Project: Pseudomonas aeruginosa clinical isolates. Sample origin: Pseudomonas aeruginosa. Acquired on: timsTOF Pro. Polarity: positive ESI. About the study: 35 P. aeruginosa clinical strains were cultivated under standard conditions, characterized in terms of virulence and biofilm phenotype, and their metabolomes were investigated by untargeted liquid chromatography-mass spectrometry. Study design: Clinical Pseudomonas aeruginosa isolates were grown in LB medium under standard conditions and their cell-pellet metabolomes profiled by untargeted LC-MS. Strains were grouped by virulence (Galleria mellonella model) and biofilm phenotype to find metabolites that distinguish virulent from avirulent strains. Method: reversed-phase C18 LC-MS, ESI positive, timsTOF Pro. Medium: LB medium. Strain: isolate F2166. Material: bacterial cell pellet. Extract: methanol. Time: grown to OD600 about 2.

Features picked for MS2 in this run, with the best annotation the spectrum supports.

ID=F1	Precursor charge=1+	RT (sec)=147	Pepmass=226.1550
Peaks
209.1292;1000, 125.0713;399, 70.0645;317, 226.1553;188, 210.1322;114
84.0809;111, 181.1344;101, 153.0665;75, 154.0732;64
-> Likely formula C11H19N3O2 ([M+H]+, ion C11H20N3O2+). Likely class: Carboxylic acids and derivatives. Estimated probability 0.82.
Peaks: m/z 70.0645 C4H8N+; m/z 84.0809 C5H10N+; m/z 125.0713 C6H9N2O+; m/z 153.0665 C7H9N2O2+ (C4H11N lost); m/z 181.1344 C10H17N2O+ (CH3NO lost); m/z 209.1292 C11H17N2O2+ (NH3 lost); m/z 226.1553 C11H20N3O2+ (precursor)
Chance of each structure for C11H19N3O2 [M+H]+: 30% NCCCCC1NC(=O)C2CCCN2C1=O; 70% not listed

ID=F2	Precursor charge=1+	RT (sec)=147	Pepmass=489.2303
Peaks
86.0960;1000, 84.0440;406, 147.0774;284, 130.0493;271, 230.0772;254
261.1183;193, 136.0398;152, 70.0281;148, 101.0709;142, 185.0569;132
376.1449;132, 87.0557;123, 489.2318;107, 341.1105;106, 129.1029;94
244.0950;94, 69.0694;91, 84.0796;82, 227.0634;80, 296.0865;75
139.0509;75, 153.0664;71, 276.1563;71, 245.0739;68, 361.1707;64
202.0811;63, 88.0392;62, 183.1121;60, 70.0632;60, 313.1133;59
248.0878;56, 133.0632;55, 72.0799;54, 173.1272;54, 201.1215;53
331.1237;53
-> Likely formula C19H32N6O9 ([M+H]+, ion C19H33N6O9+). Likely class: Polypeptides. Estimated probability 0.97.
Peaks: m/z 69.0694 C5H9+; m/z 70.0281 C3H4NO+; m/z 72.0799 C4H10N+; m/z 84.0440 C4H6NO+; m/z 86.0960 C5H12N+; m/z 87.0557 C3H7N2O+; m/z 88.0392 C3H6NO2+; m/z 101.0709 C4H9N2O+; m/z 129.1029 C6H13N2O+; m/z 130.0493 C5H8NO3+; m/z 136.0398 C7H6NO2+; m/z 139.0509 C6H7N2O2+; m/z 147.0774 C5H11N2O3+; m/z 153.0664 C7H9N2O2+; m/z 183.1121 C9H15N2O2+; m/z 185.0569 C8H5N6+; m/z 230.0772 C8H12N3O5+; m/z 245.0739 C4H13N4O8+; m/z 248.0878 C8H14N3O6+; m/z 276.1563 C11H22N3O5+; m/z 313.1133 C12H17N4O6+; m/z 331.1237 C12H19N4O7+; m/z 341.1105 C13H17N4O7+; m/z 361.1707 C14H25N4O7+; m/z 376.1449 C13H22N5O8+; m/z 489.2318 C19H33N6O9+ (precursor)
Chance of each structure for C19H32N6O9 [M+H]+: 16% CCC(C)C(N)C(=O)NC(CC(=O)O)C(=O)NC(CC(N)=O)C(=O)NC(CCC(N)=O)C(=O)O (in silico); 84% not listed

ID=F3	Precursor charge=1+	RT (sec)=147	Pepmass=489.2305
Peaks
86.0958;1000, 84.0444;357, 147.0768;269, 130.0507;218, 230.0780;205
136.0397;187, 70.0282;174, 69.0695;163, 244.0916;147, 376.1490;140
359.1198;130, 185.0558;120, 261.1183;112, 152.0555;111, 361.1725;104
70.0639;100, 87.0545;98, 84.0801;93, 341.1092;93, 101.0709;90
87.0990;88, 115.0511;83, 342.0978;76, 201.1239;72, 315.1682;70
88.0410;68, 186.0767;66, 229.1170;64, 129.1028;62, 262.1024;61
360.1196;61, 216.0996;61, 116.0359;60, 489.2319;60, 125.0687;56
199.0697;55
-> Likely formula C19H32N6O9 ([M+H]+, ion C19H33N6O9+). Likely class: Polypeptides. Estimated probability 0.97.
Peaks: m/z 69.0695 C5H9+; m/z 70.0282 C3H4NO+; m/z 84.0444 C4H6NO+; m/z 84.0801 C5H10N+; m/z 86.0958 C5H12N+; m/z 87.0545 C3H7N2O+; m/z 101.0709 C4H9N2O+; m/z 115.0511 C4H7N2O2+; m/z 129.1028 C6H13N2O+; m/z 130.0507 C5H8NO3+; m/z 136.0397 C7H6NO2+; m/z 147.0768 C5H11N2O3+; m/z 152.0555 C4H10NO5+; m/z 185.0558 C7H9N2O4+; m/z 201.1239 C9H17N2O3+; m/z 230.0780 C8H12N3O5+; m/z 244.0916 C7H12N6O4+•; m/z 341.1092 C13H17N4O7+; m/z 359.1198 C13H19N4O8+; m/z 360.1196 C17H18N3O6+; m/z 361.1725 C14H25N4O7+; m/z 489.2319 C19H33N6O9+ (precursor)
Chance of each structure for C19H32N6O9 [M+H]+: 16% CCC(C)C(N)C(=O)NC(CC(=O)O)C(=O)NC(CC(N)=O)C(=O)NC(CCC(N)=O)C(=O)O (in silico); 84% not listed

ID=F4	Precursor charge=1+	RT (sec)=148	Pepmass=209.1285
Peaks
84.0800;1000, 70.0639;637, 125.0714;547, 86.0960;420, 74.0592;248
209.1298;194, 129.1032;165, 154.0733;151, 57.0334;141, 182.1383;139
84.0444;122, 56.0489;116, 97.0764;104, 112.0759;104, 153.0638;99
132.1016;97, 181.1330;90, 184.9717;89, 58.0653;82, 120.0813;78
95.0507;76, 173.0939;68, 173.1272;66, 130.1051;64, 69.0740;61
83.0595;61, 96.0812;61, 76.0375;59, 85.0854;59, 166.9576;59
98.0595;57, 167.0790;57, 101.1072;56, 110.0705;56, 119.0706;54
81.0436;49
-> Ion formula C11H17N2O2+; adduct and structure open. Likely class: Carboxylic acids and derivatives. Estimated probability 0.95.
Peaks: m/z 56.0489 C3H6N+; m/z 57.0334 C3H5O+; m/z 58.0653 C3H8N+; m/z 74.0592 C3H8NO+; m/z 83.0595 C4H7N2+; m/z 84.0444 C4H6NO+; m/z 84.0800 C5H10N+; m/z 86.0960 C5H12N+; m/z 96.0812 C6H10N+; m/z 97.0764 C5H9N2+; m/z 98.0595 C5H8NO+; m/z 101.1072 C5H13N2+; m/z 112.0759 C6H10NO+ (C5H7NO lost); m/z 120.0813 C8H10N+ (C3H7NO2 lost); m/z 125.0714 C6H9N2O+ (C5H8O lost); m/z 129.1032 C6H13N2O+ (C5H4O lost); m/z 132.1016 C6H14NO2+ (C5H3N lost); m/z 154.0733 C7H10N2O2+•; m/z 181.1330 C10H17N2O+ (CO lost); m/z 209.1298 C11H17N2O2+ (precursor)

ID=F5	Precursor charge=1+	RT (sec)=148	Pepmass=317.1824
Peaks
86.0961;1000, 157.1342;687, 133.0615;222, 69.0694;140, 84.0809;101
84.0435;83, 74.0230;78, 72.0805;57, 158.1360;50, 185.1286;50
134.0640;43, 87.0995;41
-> Likely formula C13H24N4O5 ([M+H]+, ion C13H25N4O5+). Likely class: Polypeptides. Estimated probability 0.99.
Peaks: m/z 69.0694 C5H9+; m/z 72.0805 C4H10N+; m/z 74.0230 C2H4NO2+; m/z 84.0435 C4H6NO+; m/z 84.0809 C5H10N+; m/z 86.0961 C5H12N+; m/z 133.0615 C4H9N2O3+; m/z 157.1342 C8H17N2O+; m/z 185.1286 C9H17N2O2+
Chance of each structure for C13H24N4O5 [M+H]+: 16% Ala-Ile-Asn, CCC(C)C(NC(=O)C(C)N)C(=O)NC(CC(N)=O)C(=O)O; 84% not listed

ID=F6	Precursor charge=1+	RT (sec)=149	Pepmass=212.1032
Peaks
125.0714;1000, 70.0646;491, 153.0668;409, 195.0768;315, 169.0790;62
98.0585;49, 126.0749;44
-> Likely formula C9H13N3O3 ([M+H]+, ion C9H14N3O3+). Likely class: Carboxylic acids and derivatives. Estimated probability 0.94.
Peaks: m/z 70.0646 C4H8N+; m/z 125.0714 C6H9N2O+ (C3H5NO2 lost); m/z 153.0668 C7H9N2O2+ (C2H5NO lost); m/z 195.0768 C9H11N2O3+ (NH3 lost)
Chance of each structure for C9H13N3O3 [M+H]+: 12% NC(=O)CC1NC(=O)C2CCCN2C1=O (in silico); 88% not listed

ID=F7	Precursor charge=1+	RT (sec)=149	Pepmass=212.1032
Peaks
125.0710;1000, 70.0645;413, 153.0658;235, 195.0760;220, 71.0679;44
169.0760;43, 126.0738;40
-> Likely formula C9H13N3O3 ([M+H]+, ion C9H14N3O3+). Estimated probability 0.95.
Peaks: m/z 70.0645 C4H8N+; m/z 125.0710 C6H9N2O+ (C3H5NO2 lost); m/z 153.0658 C7H9N2O2+ (C2H5NO lost); m/z 195.0760 C9H11N2O3+ (NH3 lost)
Chance of each structure for C9H13N3O3 [M+H]+: 12% NC(=O)CC1NC(=O)C2CCCN2C1=O (in silico); 88% not listed

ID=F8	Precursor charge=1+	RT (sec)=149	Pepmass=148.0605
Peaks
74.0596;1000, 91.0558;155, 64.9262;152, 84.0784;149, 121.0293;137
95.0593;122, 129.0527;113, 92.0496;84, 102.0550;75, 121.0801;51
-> Likely formula C5H9NO4 ([M+H]+, ion C5H10NO4+). Likely class: Carboxylic acids and derivatives. Estimated probability 0.92.
Peaks: m/z 74.0596 C3H8NO+ (C2H2O3 lost); m/z 102.0550 C4H8NO2+ (CH2O2 lost)
Chance of each structure for C5H9NO4 [M+H]+: 20% N-Methyliminodiacetic acid, CN(CC(=O)O)CC(=O)O; 13% 3-(Carboxymethylamino)propanoic acid, O=C(O)CCNCC(=O)O; 4% (2-amino-3-formyloxypropyl) formate, NC(COC=O)COC=O; 63% not listed

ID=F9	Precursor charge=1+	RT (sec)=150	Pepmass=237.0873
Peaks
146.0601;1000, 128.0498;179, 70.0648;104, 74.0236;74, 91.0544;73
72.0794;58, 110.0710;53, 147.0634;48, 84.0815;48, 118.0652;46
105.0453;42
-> Likely formula C11H12N2O4 ([M+H]+, ion C11H13N2O4+). Estimated probability 0.97.
Peaks: m/z 70.0648 C4H8N+; m/z 74.0236 C2H4NO2+; m/z 84.0815 C5H10N+; m/z 91.0544 C7H7+; m/z 105.0453 C6H5N2+; m/z 118.0652 C8H8N+; m/z 128.0498 C9H6N+; m/z 146.0601 C9H8NO+ (C2H5NO3 lost)
Chance of each structure for C11H12N2O4 [M+H]+: 29% 3-(3-hydroxy-2-oxo-2,3-dihydro-1H-indol-3-yl)-alanine, NC(CC1(O)C(=O)Nc2ccccc21)C(=O)O; 9% O=C(O)C1CC2c3ccccc3N(O)C2(O)N1; 5% O=C(O)C1CC2(O)c3cccc(O)c3NC2N1; 5% 2-amino-3-[(3S)-3-hydroperoxyindol-3-yl]propanoic acid, NC(CC1(OO)C=Nc2ccccc21)C(=O)O; 5% 2-amino-3-(1-hydroxy-2-oxo-3H-indol-3-yl)propanoic acid, NC(CC1C(=O)N(O)c2ccccc21)C(=O)O; 47% not listed

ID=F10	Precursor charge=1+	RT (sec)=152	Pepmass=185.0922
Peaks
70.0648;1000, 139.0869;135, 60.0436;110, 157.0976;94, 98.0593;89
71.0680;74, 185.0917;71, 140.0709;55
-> Ion formula C8H13N2O3+; adduct and structure open. Likely class: Carboxylic acids and derivatives. Estimated probability 1.00.
Peaks: m/z 60.0436 C2H6NO+; m/z 70.0648 C4H8N+; m/z 98.0593 C5H8NO+ (C3H5NO2 lost); m/z 139.0869 C7H11N2O+ (CH2O2 lost); m/z 140.0709 C7H10NO2+ (CH3NO lost); m/z 157.0976 C7H13N2O2+ (CO lost); m/z 185.0917 C8H13N2O3+ (precursor)
Chance of each structure for C8H12N2O3 [M+H]+: 47% O=C1NC(CO)C(=O)N2CCCC12; 53% not listed

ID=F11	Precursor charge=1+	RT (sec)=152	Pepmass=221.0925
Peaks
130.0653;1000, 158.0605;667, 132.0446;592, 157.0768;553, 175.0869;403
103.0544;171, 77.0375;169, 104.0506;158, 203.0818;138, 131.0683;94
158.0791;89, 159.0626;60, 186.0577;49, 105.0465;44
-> Likely formula C11H12N2O3 ([M+H]+, ion C11H13N2O3+). Likely class: Indoles and derivatives. Estimated probability 0.99.
Peaks: m/z 103.0544 C8H7+; m/z 130.0653 C9H8N+ (C2H5NO3 lost); m/z 132.0446 C8H6NO+ (C3H7NO2 lost); m/z 157.0768 C10H9N2+ (CH2O2 + H2O lost); m/z 158.0605 C10H8NO+ (CH5NO2 lost); m/z 175.0869 C10H11N2O+ (CH2O2 lost); m/z 203.0818 C11H11N2O2+ (H2O lost)
Chance of each structure for C11H12N2O3 [M+H]+: 26% Oxindolylalanine, NC(CC1C(=O)Nc2ccccc21)C(=O)O; 5% 2-amino-3-(3-hydroxyindol-3-yl)propanoic acid, NC(CC1(O)C=Nc2ccccc21)C(=O)O; 4% 2-(3-amino-2-oxo-3,4-dihydro-1H-quinolin-4-yl)acetic acid, NC1C(=O)Nc2ccccc2C1CC(=O)O; 3% NC1CC2(O)C(O)c3ccccc3N2C1=O (in silico); 62% not listed

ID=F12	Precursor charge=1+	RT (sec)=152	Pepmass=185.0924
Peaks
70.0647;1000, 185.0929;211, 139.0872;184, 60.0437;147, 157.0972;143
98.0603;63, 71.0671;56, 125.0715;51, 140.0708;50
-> Ion formula C8H13N2O3+; adduct and structure open. Likely class: Carboxylic acids and derivatives. Estimated probability 1.00.
Peaks: m/z 60.0437 C2H6NO+; m/z 70.0647 C4H8N+; m/z 98.0603 C5H8NO+ (C3H5NO2 lost); m/z 125.0715 C6H9N2O+ (C2H4O2 lost); m/z 139.0872 C7H11N2O+ (CH2O2 lost); m/z 140.0708 C7H10NO2+ (CH3NO lost); m/z 157.0972 C7H13N2O2+ (CO lost); m/z 185.0929 C8H13N2O3+ (precursor)
Chance of each structure for C8H12N2O3 [M+H]+: 47% O=C1NC(CO)C(=O)N2CCCC12; 53% not listed

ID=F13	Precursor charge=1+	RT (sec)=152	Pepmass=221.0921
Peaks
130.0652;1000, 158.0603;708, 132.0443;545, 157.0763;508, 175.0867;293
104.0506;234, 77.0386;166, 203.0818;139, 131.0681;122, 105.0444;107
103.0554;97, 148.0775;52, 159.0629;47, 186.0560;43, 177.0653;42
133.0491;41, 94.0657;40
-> Likely formula C11H12N2O3 ([M+H]+, ion C11H13N2O3+). Likely class: Indoles and derivatives. Estimated probability 0.99.
Peaks: m/z 77.0386 C6H5+; m/z 94.0657 C6H8N+; m/z 105.0444 C6H5N2+; m/z 130.0652 C9H8N+ (C2H5NO3 lost); m/z 132.0443 C8H6NO+ (C3H7NO2 lost); m/z 157.0763 C10H9N2+ (CH2O2 + H2O lost); m/z 158.0603 C10H8NO+ (CH5NO2 lost); m/z 175.0867 C10H11N2O+ (CH2O2 lost); m/z 177.0653 C9H9N2O2+ (C2H4O lost); m/z 186.0560 C11H8NO2+ (H2O + NH3 lost); m/z 203.0818 C11H11N2O2+ (H2O lost)
Chance of each structure for C11H12N2O3 [M+H]+: 26% Oxindolylalanine, NC(CC1C(=O)Nc2ccccc21)C(=O)O; 5% 2-amino-3-(3-hydroxyindol-3-yl)propanoic acid, NC(CC1(O)C=Nc2ccccc21)C(=O)O; 4% 2-(3-amino-2-oxo-3,4-dihydro-1H-quinolin-4-yl)acetic acid, NC1C(=O)Nc2ccccc2C1CC(=O)O; 3% NC1CC2(O)C(O)c3ccccc3N2C1=O (in silico); 62% not listed

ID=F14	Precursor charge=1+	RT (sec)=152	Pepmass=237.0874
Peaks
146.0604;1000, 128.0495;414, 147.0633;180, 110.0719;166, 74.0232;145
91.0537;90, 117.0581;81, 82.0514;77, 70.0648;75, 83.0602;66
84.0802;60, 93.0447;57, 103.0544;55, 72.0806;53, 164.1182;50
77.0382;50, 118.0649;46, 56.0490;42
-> Likely formula C11H12N2O4 ([M+H]+, ion C11H13N2O4+). Estimated probability 0.96.
Peaks: m/z 56.0490 C3H6N+; m/z 70.0648 C4H8N+; m/z 74.0232 C2H4NO2+; m/z 77.0382 C6H5+; m/z 83.0602 C4H7N2+; m/z 84.0802 C5H10N+; m/z 91.0537 C7H7+; m/z 93.0447 C5H5N2+; m/z 103.0544 C8H7+; m/z 118.0649 C8H8N+; m/z 128.0495 C9H6N+; m/z 146.0604 C9H8NO+ (C2H5NO3 lost)
Chance of each structure for C11H12N2O4 [M+H]+: 29% 3-(3-hydroxy-2-oxo-2,3-dihydro-1H-indol-3-yl)-alanine, NC(CC1(O)C(=O)Nc2ccccc21)C(=O)O; 9% O=C(O)C1CC2c3ccccc3N(O)C2(O)N1; 5% O=C(O)C1CC2(O)c3cccc(O)c3NC2N1; 5% 2-amino-3-[(3S)-3-hydroperoxyindol-3-yl]propanoic acid, NC(CC1(OO)C=Nc2ccccc21)C(=O)O; 5% 2-amino-3-(1-hydroxy-2-oxo-3H-indol-3-yl)propanoic acid, NC(CC1C(=O)N(O)c2ccccc21)C(=O)O; 47% not listed

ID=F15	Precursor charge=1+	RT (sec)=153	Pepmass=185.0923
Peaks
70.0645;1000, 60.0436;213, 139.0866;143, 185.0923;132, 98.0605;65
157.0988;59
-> Ion formula C8H13N2O3+; adduct and structure open. Estimated probability 1.00.
Peaks: m/z 60.0436 C2H6NO+; m/z 70.0645 C4H8N+; m/z 98.0605 C5H8NO+ (C3H5NO2 lost); m/z 139.0866 C7H11N2O+ (CH2O2 lost); m/z 185.0923 C8H13N2O3+ (precursor)
Chance of each structure for C8H12N2O3 [M+H]+: 47% O=C1NC(CO)C(=O)N2CCCC12; 53% not listed

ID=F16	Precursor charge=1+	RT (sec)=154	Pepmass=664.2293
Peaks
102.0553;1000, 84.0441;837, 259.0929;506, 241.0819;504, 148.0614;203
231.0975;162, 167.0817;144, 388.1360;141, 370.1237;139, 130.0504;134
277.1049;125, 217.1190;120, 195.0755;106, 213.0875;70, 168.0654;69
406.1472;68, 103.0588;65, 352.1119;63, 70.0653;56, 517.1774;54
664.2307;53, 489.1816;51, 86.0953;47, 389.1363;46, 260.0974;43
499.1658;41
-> Likely formula C25H37N5O16 ([M+H]+, ion C25H38N5O16+). Estimated probability 0.94.
Peaks: m/z 70.0653 C4H8N+; m/z 84.0441 C4H6NO+; m/z 102.0553 C4H8NO2+; m/z 130.0504 C5H8NO3+; m/z 167.0817 C8H11N2O2+; m/z 168.0654 C8H10NO3+; m/z 195.0755 C7H9N5O2+•; m/z 213.0875 C9H13N2O4+; m/z 217.1190 C9H17N2O4+; m/z 231.0975 C9H15N2O5+; m/z 241.0819 C10H13N2O5+; m/z 259.0929 C10H15N2O6+; m/z 277.1049 C13H15N3O4+•; m/z 370.1237 C15H20N3O8+; m/z 388.1360 C15H22N3O9+; m/z 664.2307 C25H38N5O16+ (precursor)
Chance of each structure for C25H37N5O16 [M+H]+: 12% NC(CCC(=O)O)C(=O)NC(CCC(=O)O)C(=O)NC(CCC(=O)O)C(=O)NC(CCC(=O)O)C(=O)NC(CCC(=O)O)C(=O)O (in silico); 88% not listed

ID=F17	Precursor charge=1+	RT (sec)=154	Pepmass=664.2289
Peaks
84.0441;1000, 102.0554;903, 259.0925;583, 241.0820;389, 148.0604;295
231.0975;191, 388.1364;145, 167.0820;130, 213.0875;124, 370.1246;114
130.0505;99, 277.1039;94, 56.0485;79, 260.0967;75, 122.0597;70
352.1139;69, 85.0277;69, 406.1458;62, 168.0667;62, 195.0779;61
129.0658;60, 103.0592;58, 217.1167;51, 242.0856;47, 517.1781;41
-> Likely formula C25H37N5O16 ([M+H]+, ion C25H38N5O16+). Estimated probability 0.94.
Peaks: m/z 84.0441 C4H6NO+; m/z 85.0277 C4H5O2+; m/z 102.0554 C4H8NO2+; m/z 122.0597 C7H8NO+; m/z 129.0658 C5H9N2O2+; m/z 130.0505 C5H8NO3+; m/z 148.0604 C5H10NO4+; m/z 167.0820 C8H11N2O2+; m/z 213.0875 C9H13N2O4+; m/z 231.0975 C9H15N2O5+; m/z 241.0820 C10H13N2O5+; m/z 259.0925 C10H15N2O6+; m/z 277.1039 C10H17N2O7+; m/z 352.1139 C15H18N3O7+; m/z 370.1246 C15H20N3O8+; m/z 388.1364 C15H22N3O9+; m/z 406.1458 C15H24N3O10+
Chance of each structure for C25H37N5O16 [M+H]+: 12% NC(CCC(=O)O)C(=O)NC(CCC(=O)O)C(=O)NC(CCC(=O)O)C(=O)NC(CCC(=O)O)C(=O)NC(CCC(=O)O)C(=O)O (in silico); 88% not listed

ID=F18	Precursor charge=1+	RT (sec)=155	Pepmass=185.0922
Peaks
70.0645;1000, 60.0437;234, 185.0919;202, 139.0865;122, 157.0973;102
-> Ion formula C8H13N2O3+; adduct and structure open. Estimated probability 1.00.
Peaks: m/z 60.0437 C2H6NO+; m/z 70.0645 C4H8N+; m/z 139.0865 C7H11N2O+ (CH2O2 lost); m/z 157.0973 C7H13N2O2+ (CO lost); m/z 185.0919 C8H13N2O3+ (precursor)
Chance of each structure for C8H12N2O3 [M+H]+: 47% O=C1NC(CO)C(=O)N2CCCC12; 53% not listed
